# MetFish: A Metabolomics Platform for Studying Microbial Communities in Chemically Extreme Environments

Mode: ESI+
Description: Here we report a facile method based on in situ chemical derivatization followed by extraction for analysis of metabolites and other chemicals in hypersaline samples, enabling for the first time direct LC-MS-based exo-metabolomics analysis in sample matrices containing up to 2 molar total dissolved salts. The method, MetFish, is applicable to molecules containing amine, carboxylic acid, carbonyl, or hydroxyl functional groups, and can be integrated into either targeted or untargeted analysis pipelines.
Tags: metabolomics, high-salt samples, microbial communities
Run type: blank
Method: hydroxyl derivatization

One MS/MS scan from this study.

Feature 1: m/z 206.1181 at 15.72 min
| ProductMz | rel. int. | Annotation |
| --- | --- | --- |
| 85.029 | 15 | C4H5O2+ |
| 122.097 | 100 | C8H12N+ (loss of C4H4O2) |
| 123.100 | 4 |  |
| 188.108 | 4 | C12H14NO+ (loss of H2O) |
| 206.118 | 40 | precursor |

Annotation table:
1 (206.1181): Likely formula C12H15NO2 ([M+H]+, ion C12H16NO2+). Likely class: Benzene and substituted derivatives.
Chance of each structure for C12H15NO2 [M+H]+: N-(2,4-Dimethylphenyl)-3-oxobutanamide, CC(=O)CC(=O)Nc1ccc(C)cc1C: 20%; N-(2,3-dimethylphenyl)-3-oxobutanamide, CC(=O)CC(=O)Nc1cccc(C)c1C: 13%; N-(2,6-dimethylphenyl)-3-oxobutanamide, CC(=O)CC(=O)Nc1c(C)cccc1C: 8%; N-(3,4-dimethylphenyl)-3-oxobutanamide, CC(=O)CC(=O)Nc1ccc(C)c(C)c1: 6%; N-(3,5-dimethylphenyl)-3-oxobutanamide, CC(=O)CC(=O)Nc1cc(C)cc(C)c1: 6%; not listed: 47%
